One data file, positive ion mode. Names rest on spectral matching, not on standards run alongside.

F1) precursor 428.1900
301.1073,401 = C17H17O5+ (C3H13NO4 lost);
301.1436,393 = C18H21O4+ (C2H9NO5 lost);
329.1389,650 = C19H21O5+ (CH9NO4 lost);
347.1126,607 = C18H19O7+ (C2H11NO2 lost);
347.1498,701 = C19H23O6+ (CH7NO3 lost);
357.1336,366 = C20H21O6+ (H9NO3 lost);
365.1231,537 = C18H21O8+ (C2H9NO lost);
365.1613,366 = C19H25O7+ (CH5NO2 lost);
375.1061,444;
375.1450,963 = C20H23O7+ (2 H2O + NH3 lost);
393.1172,830;
393.1558,999 = C20H25O8+ (H2O + NH3 lost);
411.1276,449;
411.1756,454
Result: Ion C20H30NO9+, likely [M+NH4]+ of C20H26O9; structure open. RT = 4.3 min

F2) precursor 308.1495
148.0954,22;
188.1071,26;
202.1228,41 = C13H16NO+ (C3H6O4 lost);
216.1020,28;
230.1180,299 = C14H16NO2+ (C2H6O3 lost);
234.1127,21;
244.0964,29;
258.1129,72 = C15H16NO3+ (CH6O2 lost);
262.1440,111 = C15H20NO3+ (CH2O2 lost);
276.1232,139 = C15H18NO4+ (CH4O lost);
277.1545,20;
290.1389,999 = C16H20NO4+ (H2O lost);
308.1493,780 = C16H22NO5+ precursor
Result: Ion C16H22NO5+, likely [M+H]+ of C16H21NO5; structure open. RT = 4.3 min

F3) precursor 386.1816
85.0651,251 = C5H9O+;
87.0443,234 = C4H7O2+;
89.0599,696 = C4H9O2+;
127.0755,999 = C7H11O2+;
129.0912,353 = C7H13O2+;
133.0861,641 = C6H13O3+;
157.0863,814 = C8H13O3+;
201.1120,423 = C10H17O4+ (C8H11NO4 lost);
305.1384,322 = C17H21O5+ (CH7NO3 lost);
333.1335,396 = C18H21O6+ (2 H2O + NH3 lost);
351.1069,248;
351.1450,563 = C18H23O7+ (H2O + NH3 lost);
351.2019,787;
369.1551,282 = C18H25O8+ (NH3 lost)
Result: Ion C18H28NO8+, likely [M+NH4]+ of C18H24O8; structure open. RT = 4.4 min

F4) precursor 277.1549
120.0810,71 = C8H10N+ (C7H11NO3 lost);
130.0654,119 = C9H8N+ (C6H13NO3 lost);
130.0864,178 = C6H12NO2+ (C9H9NO lost);
157.0764,999 = C10H9N2+ (C5H12O3 lost);
158.0603,127 = C10H8NO+ (C5H13NO2 lost);
175.0870,310 = C10H11N2O+ (C5H10O2 lost);
199.0874,53 = C12H11N2O+ (C3H10O2 lost);
217.0980,430 = C12H13N2O2+ (C3H8O lost);
232.1336,54 = C14H18NO2+ (CH3NO lost);
235.1083,137 = C12H15N2O3+ (C3H6 lost);
245.0929,70;
259.1081,94;
259.1434,45;
277.1552,306 = C15H21N2O3+ precursor
Result: Best ion formula, uncertain: C15H21N2O3+. RT = 4.4 min

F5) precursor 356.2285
83.0494,81 = C5H7O+;
89.0599,987 = C4H9O2+;
101.0599,240 = C5H9O2+;
127.0755,960 = C7H11O2+;
133.0861,999 = C6H13O3+;
145.0862,57 = C7H13O3+;
177.1125,148 = C8H17O4+ (C7H17NO4 lost);
221.1388,96 = C10H21O5+ (C5H13NO3 lost);
233.1389,45;
275.1281,40;
321.1326,80;
321.1916,581 = C15H29O7+ (H2O + NH3 lost);
339.1452,53;
356.2246,74 = C15H34NO8+ precursor
Result: Ion C15H34NO8+, likely [M+NH4]+ of C15H30O8; structure open. RT = 4.4 min

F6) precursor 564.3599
87.0443,102 = C4H7O2+;
89.0599,999 = C4H9O2+ from *CCOCCO;
131.0705,38 = C6H11O3+;
133.0861,657 = C6H13O3+ from *CCOCCOCCO;
175.0968,22 = C8H15O4+;
177.1124,199 = C8H17O4+ from *CCOCCOCCOCCO;
221.1387,31 = C10H21O5+ from *CCOCCOCCOCCOCCO;
547.3329,73 = C24H51O13+ (NH3 lost)
Result: [M+NH4]+ of dodecaethylene glycol (C24H50O13); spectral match. OCCOCCOCCOCCOCCOCCOCCOCCOCCOCCOCCOCCO. RT = 4.4 min

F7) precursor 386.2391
87.0442,403 = C4H7O2+;
89.0598,246 = C4H9O2+;
99.0442,999 = C5H7O2+;
117.0547,107 = C5H9O3+;
131.0704,212 = C6H11O3+;
133.0861,166 = C6H13O3+;
161.0811,64 = C7H13O4+;
175.0967,59 = C8H15O4+;
177.1124,39;
337.1862,21;
369.2123,75 = C16H33O9+ (NH3 lost)
Result: Ion C16H36NO9+, likely [M+NH4]+ of C16H32O9; structure open. RT = 4.4 min.
Structure candidates for C16H32O9 [M+NH4]+, most likely first: COC(=O)CCOCCOCCOCCOCCOCCOCCO 0.27; other 0.73

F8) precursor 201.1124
83.0493,225 = C5H7O+ (C5H10O3 lost);
101.0598,739 = C5H9O2+ (C5H8O2 lost);
111.0441,999 = C6H7O2+ (C4H10O2 lost);
129.0546,571 = C6H9O3+ (C4H8O lost);
137.0961,25;
147.0652,201 = C6H11O4+ (C4H6 lost);
155.1067,29;
183.1017,33;
201.1122,609 = C10H17O4+ precursor
Result: Ion formula C10H17O4+; adduct and structure open. RT = 4.5 min

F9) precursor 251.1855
99.0807,57 = C6H11O+ (C6H16O4 lost);
117.0912,999 = C6H13O2+ (C6H14O3 lost);
121.1015,39;
135.1018,54 = C6H15O3+ (C6H12O2 lost);
145.1012,34;
159.0808,30;
163.0754,30;
173.0962,32;
175.1333,134 = C9H19O3+ (C3H8O2 lost);
177.0904,36;
191.1064,37;
205.1212,35;
233.1187,32;
251.1826,217
Result: Ion C12H27O5+, likely [M+H]+ of C12H26O5; structure open. RT = 4.5 min

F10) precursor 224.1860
87.0806,24;
99.0806,33;
117.0911,176 = C6H13O2+ (C4H13NO2 lost);
131.1069,999 = C7H15O2+ (C3H11NO2 lost);
175.1330,32;
189.1486,55 = C10H21O3+ (H2O + NH3 lost);
207.1595,341 = C10H23O4+ (NH3 lost)
Result: Ion C10H26NO4+, likely [M+NH4]+ of C10H22O4; structure open. RT = 4.5 min.
Structure candidates for C10H22O4 [M+NH4]+, most likely first: COCC(C)OCC(C)OCC(C)O 0.08; 3-[3-(3-methoxypropoxy)propoxy]propan-1-ol, COCCCOCCCOCCCO 0.07; 1-[1-(2-methoxypropoxy)propan-2-yloxy]propan-2-ol, COC(C)COCC(C)OCC(C)O 0.07; 1-[2-(2-methoxypropoxy)propoxy]propan-2-ol, COC(C)COC(C)COCC(C)O 0.03; other 0.75

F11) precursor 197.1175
91.0543,46 = C7H7+ (C4H10O3 lost);
93.0700,115 = C7H9+ (C4H8O3 lost);
105.0700,87 = C8H9+ (C3H8O3 lost);
107.0857,398 = C8H11+ (C3H6O3 lost);
119.0857,60 = C9H11+ (C2H6O3 lost);
121.0649,48 = C8H9O+ (C3H8O2 lost);
133.1014,390 = C10H13+ (CH2O2 + H2O lost);
135.1170,523 = C10H15+ (CH2O3 lost);
137.0600,57 = C8H9O2+ (C3H8O lost);
137.0962,52 = C9H13O+ (C2H4O2 lost);
151.1120,61 = C10H15O+ (CH2O2 lost);
161.0964,313 = C11H13O+ (2 H2O lost);
179.1069,999 = C11H15O2+ (H2O lost);
197.1175,745 = C11H17O3+ precursor
Result: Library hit: Loliolide; C11H16O3; [M+H]+; CC1(C)CC(O)CC2(C)OC(=O)C=C12. RT = 4.6 min

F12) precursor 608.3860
87.0443,126 = C4H7O2+;
89.0599,999 = C4H9O2+;
131.0705,41;
133.0861,658 = C6H13O3+;
175.0967,28;
177.1124,180 = C8H17O4+;
221.1387,32 = C10H21O5+;
591.3594,50
Result: Level 3: C26H54O14 | [M+NH4]+ | HO-PEG13-OH or isomer | OCCOCCOCCOCCOCCOCCOCCOCCOCCOCCOCCOCCOCCO. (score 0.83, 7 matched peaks). RT = 4.6 min

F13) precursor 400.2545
83.0493,63 = C5H7O+;
87.0442,60 = C4H7O2+;
89.0598,999 = C4H9O2+;
101.0598,131 = C5H9O2+;
127.0755,664 = C7H11O2+;
131.0704,22;
133.0860,587 = C6H13O3+;
145.0860,22;
177.1124,293 = C8H17O4+;
221.1387,20;
265.1649,21;
277.1650,22;
283.1750,34;
365.2176,278 = C17H33O8+ (H2O + NH3 lost)
Result: Ion C17H38NO9+, likely [M+NH4]+ of C17H34O9; structure open. RT = 4.6 min

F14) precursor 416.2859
81.0702,177 = C6H9+;
87.0443,167 = C4H7O2+;
89.0599,999 = C4H9O2+;
99.0806,479 = C6H11O+;
133.0862,548 = C6H13O3+;
143.1069,265 = C8H15O2+;
177.1126,189 = C8H17O4+;
187.1333,109 = C10H19O3+;
195.1232,115 = C8H19O5+;
239.1494,143 = C10H23O6+ (C8H19NO3 lost);
363.1445,78;
381.1172,71;
381.1557,82;
399.2596,525 = C18H39O9+ (NH3 lost)
Result: Ion C18H42NO9+, likely [M+NH4]+ of C18H38O9; structure open. RT = 4.6 min

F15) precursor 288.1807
88.0758,94 = C4H10NO+;
111.0441,37;
114.0551,21;
122.0094,44 = C2H4NO5+ (C12H22 lost);
129.0548,21;
154.1229,58 = C9H16NO+ (C5H10O4 lost);
170.1178,739 = C9H16NO2+ (C5H10O3 lost);
183.1018,55 = C10H15O3+ (C4H11NO2 lost);
198.1127,999 = C10H16NO3+ (C4H10O2 lost);
270.1702,510 = C14H24NO4+ (H2O lost)
Result: Ion C14H26NO5+, likely [M+H]+ of C14H25NO5; structure open. Likely class: Fatty Acyls. RT = 4.7 min

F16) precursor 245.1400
83.0494,227 = C5H7O+ (C7H14O4 lost);
85.0287,43 = C4H5O2+ (C8H16O3 lost);
95.0857,54 = C7H11+ (C5H10O5 lost);
101.0599,534 = C5H9O2+ (C7H12O3 lost);
111.0443,999 = C6H7O2+ (C6H14O3 lost);
123.0806,41 = C8H11O+ (C4H10O4 lost);
129.0548,564 = C6H9O3+ (C6H12O2 lost);
141.0912,42 = C8H13O2+ (C4H8O3 lost);
147.0654,156 = C6H11O4+ (C6H10O lost);
169.0863,178 = C9H13O3+ (C3H8O2 lost);
187.0968,327 = C9H15O4+ (C3H6O lost);
227.1282,42 = C12H19O4+ (H2O lost);
245.1389,615 = C12H21O5+ precursor
Result: Ion formula C12H21O5+; adduct and structure open. RT = 4.7 min

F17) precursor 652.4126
87.0443,154 = C4H7O2+;
89.0599,999 = C4H9O2+;
131.0705,47 = C6H11O3+;
133.0861,659 = C6H13O3+;
175.0968,28 = C8H15O4+;
177.1124,179 = C8H17O4+;
221.1389,31 = C10H21O5+;
635.3860,41 = C28H59O15+ (NH3 lost)
Result: [M+NH4]+ of C28H58O15. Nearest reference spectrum HO-PEG14-OH, OCCOCCOCCOCCOCCOCCOCCOCCOCCOCCOCCOCCOCCOCCO; the fit is partial, so an isomer is as likely. RT = 4.7 min

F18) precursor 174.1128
75.0444,111 = C3H7O2+ (C5H9NO lost);
84.0810,48 = C5H10N+ (C3H6O3 lost);
95.0856,50 = C7H11+ (CH5NO3 lost);
100.0217,187;
112.1123,322 = C7H14N+ (CH2O3 lost);
113.0961,15;
114.0551,16;
128.0710,19;
130.1229,713 = C7H16NO+ (CO2 lost);
132.0658,26;
132.0812,22;
146.0596,23;
156.1385,27;
174.1131,999 = C8H16NO3+ precursor
Result: Ion formula C8H16NO3+; adduct and structure open. Possibly formed in the source. RT = 4.7 min

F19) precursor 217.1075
83.0494,162 = C5H7O+ (C5H10O4 lost);
83.0858,30;
85.0650,31;
89.0599,93 = C4H9O2+ (C6H8O3 lost);
101.0599,152 = C5H9O2+ (C5H8O3 lost);
111.0442,556 = C6H7O2+ (C4H10O3 lost);
117.0547,70 = C5H9O3+ (C5H8O2 lost);
127.0756,129 = C7H11O2+ (C3H6O3 lost);
129.0548,220 = C6H9O3+ (C4H8O2 lost);
155.0705,999 = C8H11O3+ (C2H6O2 lost);
171.1167,28;
173.0812,846 = C8H13O4+ (C2H4O lost);
199.0967,109 = C10H15O4+ (H2O lost);
217.1072,674 = C10H17O5+ precursor
Result: Ion formula C10H17O5+; adduct and structure open. Possibly formed in the source. RT = 4.8 min

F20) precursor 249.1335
83.0494,173 = C5H7O+ (C6H14O5 lost);
97.0650,109 = C6H9O+ (C5H12O5 lost);
111.0442,999 = C6H7O2+ (C5H14O4 lost);
115.0756,739 = C6H11O2+ (C5H10O4 lost);
124.0760,59;
126.0916,91;
129.0548,500 = C6H9O3+ (C5H12O3 lost);
143.0705,459 = C7H11O3+ (C4H10O3 lost);
155.0705,453 = C8H11O3+ (C3H10O3 lost);
161.0812,515 = C7H13O4+ (C4H8O2 lost);
173.0812,344 = C8H13O4+ (C3H8O2 lost);
187.0968,495 = C9H15O4+ (C2H6O2 lost);
199.0967,58 = C10H15O4+ (CH6O2 lost);
217.1078,468 = C10H17O5+ (CH4O lost)
Result: Ion C11H21O6+, likely [M+H]+ of C11H20O6; structure open. RT = 4.8 min.
Structure candidates for C11H20O6 [M+H]+, most likely first: 6-O-[2-(2-hydroxyethoxy)ethyl] 1-O-methyl hexanedioate, COC(=O)CCCCC(=O)OCCOCCO (in silico) 0.13; O=C(O)CCCCCC(=O)OCCOCCO (in silico) 0.04; other 0.83

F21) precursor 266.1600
83.0494,92 = C5H7O+ (C6H17NO5 lost);
97.0650,90 = C6H9O+ (C5H15NO5 lost);
111.0442,811 = C6H7O2+ (C5H17NO4 lost);
115.0755,493 = C6H11O2+ (C5H13NO4 lost);
129.0548,330 = C6H9O3+ (C5H15NO3 lost);
143.0705,574 = C7H11O3+ (C4H13NO3 lost);
155.0705,321 = C8H11O3+ (C3H13NO3 lost);
161.0811,743 = C7H13O4+ (C4H11NO2 lost);
173.0811,345 = C8H13O4+ (C3H11NO2 lost);
187.0968,595 = C9H15O4+ (C2H9NO2 lost);
199.0967,65 = C10H15O4+ (CH9NO2 lost);
217.1075,999 = C10H17O5+ (CH7NO lost);
248.1282,74;
249.1337,148 = C11H21O6+ (NH3 lost)
Result: Ion C11H24NO6+, likely [M+NH4]+ of C11H20O6; structure open. RT = 4.8 min.
Structure candidates for C11H20O6 [M+NH4]+, most likely first: 6-O-[2-(2-hydroxyethoxy)ethyl] 1-O-methyl hexanedioate, COC(=O)CCCCC(=O)OCCOCCO (in silico) 0.15; O=C(O)CCCCCC(=O)OCCOCCO (in silico) 0.03; other 0.82

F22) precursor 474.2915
85.0650,127 = C5H9O+;
87.0443,144 = C4H7O2+;
89.0599,716 = C4H9O2+;
117.0547,106 = C5H9O3+;
127.0755,999 = C7H11O2+;
133.0861,588 = C6H13O3+;
157.0862,483 = C8H13O3+;
177.1128,144 = C8H17O4+;
201.1122,276 = C10H17O4+;
245.1389,101 = C12H21O5+;
351.2020,111;
421.1472,90;
439.1626,104;
439.2535,378 = C20H39O10+ (H2O + NH3 lost)
Result: Ion C20H44NO11+, likely [M+NH4]+ of C20H40O11; structure open. RT = 4.8 min

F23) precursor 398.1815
257.1173,245 = C16H17O3+ (C3H11NO5 lost);
271.1334,283 = C17H19O3+ (C2H9NO5 lost);
289.1439,209 = C17H21O4+ (C2H7NO4 lost);
299.1277,343 = C18H19O4+ (CH9NO4 lost);
303.1228,256 = C17H19O5+ (C2H9NO3 lost);
317.1385,616 = C18H21O5+ (CH7NO3 lost);
327.1227,225 = C19H19O5+ (H9NO3 lost);
335.1497,468 = C18H23O6+ (CH5NO2 lost);
345.1337,653 = C19H21O6+ (2 H2O + NH3 lost);
345.1710,223;
363.1444,999 = C19H23O7+ (H2O + NH3 lost);
363.1818,238;
381.1556,715 = C19H25O8+ (NH3 lost);
398.1841,340 = C19H28NO8+ precursor
Result: Ion C19H28NO8+, likely [M+NH4]+ of C19H24O8; structure open. RT = 4.8 min

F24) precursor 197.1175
91.0543,44 = C7H7+ (C4H10O3 lost);
93.0700,98 = C7H9+ (C4H8O3 lost);
105.0700,72 = C8H9+ (C3H8O3 lost);
107.0856,353 = C8H11+ (C3H6O3 lost);
109.1013,34 = C8H13+ (C3H4O3 lost);
119.0856,44 = C9H11+ (C2H6O3 lost);
121.0649,44 = C8H9O+ (C3H8O2 lost);
133.1013,369 = C10H13+ (CH2O2 + H2O lost);
135.1169,549 = C10H15+ (CH2O3 lost);
137.0961,44 = C9H13O+ (C2H4O2 lost);
151.1120,50 = C10H15O+ (CH2O2 lost);
161.0963,295 = C11H13O+ (2 H2O lost);
179.1068,999 = C11H15O2+ (H2O lost);
197.1173,893 = C11H17O3+ precursor
Result: Putatively Loliolide (C11H16O3, [M+H]+): CC1(C)CC(O)CC2(C)OC(=O)C=C12. RT = 4.9 min

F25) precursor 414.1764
89.0599,333 = C4H9O2+;
273.1125,273 = C16H17O4+ (C3H11NO5 lost);
287.1280,356 = C17H19O4+ (C2H9NO5 lost);
315.1226,372 = C18H19O5+ (CH9NO4 lost);
315.1592,379;
319.1180,331 = C17H19O6+ (C2H9NO3 lost);
333.1332,631 = C18H21O6+ (CH7NO3 lost);
333.1700,350;
351.1443,509 = C18H23O7+ (CH5NO2 lost);
361.1281,638 = C19H21O7+ (2 H2O + NH3 lost);
361.1659,512;
379.1390,999 = C19H23O8+ (H2O + NH3 lost);
379.1773,434;
397.1479,623
Result: Ion C19H28NO9+, likely [M+NH4]+ of C19H24O9; structure open. RT = 4.9 min

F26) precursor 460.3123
81.0702,220 = C6H9+;
87.0443,185 = C4H7O2+;
89.0599,999 = C4H9O2+;
99.0806,427 = C6H11O+;
117.0912,239 = C6H13O2+;
133.0861,693 = C6H13O3+;
143.1069,352 = C8H15O2+;
161.1174,82 = C8H17O3+;
177.1125,198 = C8H17O4+;
187.1331,246 = C10H19O3+;
195.1230,84 = C8H19O5+;
249.1699,75 = C12H25O5+;
337.2222,66;
443.2857,306 = C20H43O10+ (NH3 lost)
Result: Ion C20H46NO10+, likely [M+NH4]+ of C20H42O10; structure open. RT = 4.9 min

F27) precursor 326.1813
87.0442,202 = C4H7O2+;
99.0442,999 = C5H7O2+;
117.0547,545 = C5H9O3+;
131.0704,76 = C6H11O3+ (C7H17NO5 lost);
161.0811,43 = C7H13O4+ (C6H15NO4 lost);
277.1284,37;
295.1387,26
Result: Ion C13H28NO8+, likely [M+NH4]+ of C13H24O8; structure open. RT = 4.9 min.
Structure candidates for C13H24O8 [M+NH4]+, most likely first: COC(=O)CCOCCOCCOCCOCCC(=O)O 0.26; COC(=O)CCOCCOCCOCCOCC(=O)OC 0.16; other 0.58

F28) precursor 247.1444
133.1016,46 = C10H13+ (C4H6N2O2 lost);
146.0602,39;
147.0554,93 = C8H7N2O+ (C6H12O lost);
159.1166,46 = C12H15+ (C2H4N2O2 lost);
174.0916,130 = C11H12NO+ (C3H7NO lost);
174.1281,111 = C12H16N+ (C2H3NO2 lost);
176.1074,54 = C11H14NO+ (C3H5NO lost);
187.1120,53 = C13H15O+ (CH4N2O lost);
188.1072,63 = C12H14NO+ (C2H5NO lost);
202.1229,999 = C13H16NO+ (CH3NO lost);
211.1346,39;
212.1073,89 = C14H14NO+ (H2O + NH3 lost);
230.1180,337 = C14H16NO2+ (NH3 lost);
247.1452,755 = C14H19N2O2+ precursor
Result: Ion formula C14H19N2O2+; adduct and structure open. RT = 5.0 min

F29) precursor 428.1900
117.0548,326 = C5H9O3+;
125.0600,366 = C7H9O2+;
287.1279,319 = C17H19O4+ (C3H11NO5 lost);
301.1432,395 = C18H21O4+ (C2H9NO5 lost);
315.1224,334 = C18H19O5+ (C2H11NO4 lost);
329.1385,530 = C19H21O5+ (CH9NO4 lost);
333.1337,412 = C18H21O6+ (C2H9NO3 lost);
347.1491,641 = C19H23O6+ (CH7NO3 lost);
357.1334,313 = C20H21O6+ (H9NO3 lost);
365.1621,462;
375.1444,865 = C20H23O7+ (2 H2O + NH3 lost);
393.1158,323;
393.1550,999 = C20H25O8+ (H2O + NH3 lost);
411.1700,489
Result: Ion C20H30NO9+, likely [M+NH4]+ of C20H26O9; structure open. RT = 5.0 min

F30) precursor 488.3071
87.0443,322 = C4H7O2+;
89.0599,999 = C4H9O2+;
99.0443,204 = C5H7O2+;
99.0806,206 = C6H11O+;
111.0443,164 = C6H7O2+;
117.0548,179 = C5H9O3+;
127.0756,220 = C7H11O2+;
133.0862,599 = C6H13O3+;
177.1126,202 = C8H17O4+;
375.1455,109;
435.1700,145;
447.3480,121;
453.1855,163;
453.2693,113 = C21H41O10+ (H2O + NH3 lost)
Result: Ion C21H46NO11+, likely [M+NH4]+ of C21H42O11; structure open. RT = 5.1 min

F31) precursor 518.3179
87.0443,768 = C4H7O2+;
89.0599,496 = C4H9O2+;
99.0442,999 = C5H7O2+;
117.0548,131 = C5H9O3+;
131.0705,397 = C6H11O3+;
133.0861,333 = C6H13O3+;
161.0812,62 = C7H13O4+;
175.0968,119 = C8H15O4+;
177.1124,89 = C8H17O4+;
205.1074,21;
219.1228,20;
469.2644,22;
501.2911,40 = C22H45O12+ (NH3 lost)
Result: Ion C22H48NO12+, likely [M+NH4]+ of C22H44O12; structure open. RT = 5.1 min.
Structure candidates for C22H44O12 [M+NH4]+, most likely first: COC(=O)CCOCCOCCOCCOCCOCCOCCOCCOCCOCCO 0.47; COCCOCCOCCOCCOCCOCCOCCOCCOCCOCCC(=O)O 0.04; other 0.49

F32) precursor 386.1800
89.0599,402 = C4H9O2+;
133.0860,312 = C6H13O3+;
245.1179,275 = C15H17O3+ (C3H11NO5 lost);
259.1336,276 = C16H19O3+ (C2H9NO5 lost);
273.1125,236 = C16H17O4+ (C2H11NO4 lost);
277.1439,208 = C16H21O4+ (C2H7NO4 lost);
287.1283,340 = C17H19O4+ (CH9NO4 lost);
291.1234,306 = C16H19O5+ (C2H9NO3 lost);
305.1387,674 = C17H21O5+ (CH7NO3 lost);
323.1496,383 = C17H23O6+ (CH5NO2 lost);
333.1338,610 = C18H21O6+ (2 H2O + NH3 lost);
333.1706,243;
351.1449,999 = C18H23O7+ (H2O + NH3 lost);
369.1553,466 = C18H25O8+ (NH3 lost)
Result: Ion C18H28NO8+, likely [M+NH4]+ of C18H24O8; structure open. RT = 5.1 min

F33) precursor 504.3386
81.0702,161 = C6H9+;
87.0443,166 = C4H7O2+;
89.0599,999 = C4H9O2+;
99.0806,399 = C6H11O+;
107.0705,48 = C4H11O3+;
133.0861,851 = C6H13O3+;
143.1069,216 = C8H15O2+;
177.1125,170 = C8H17O4+;
187.1331,164 = C10H19O3+;
195.1230,49 = C8H19O5+;
231.1593,64 = C12H23O4+;
239.1493,104 = C10H23O6+;
249.1699,53 = C12H25O5+;
487.3120,347 = C22H47O11+ (NH3 lost)
Result: Ion C22H50NO11+, likely [M+NH4]+ of C22H46O11; structure open. RT = 5.1 min

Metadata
Source given for the study: environmental samples
Instrument: Q Exactive
This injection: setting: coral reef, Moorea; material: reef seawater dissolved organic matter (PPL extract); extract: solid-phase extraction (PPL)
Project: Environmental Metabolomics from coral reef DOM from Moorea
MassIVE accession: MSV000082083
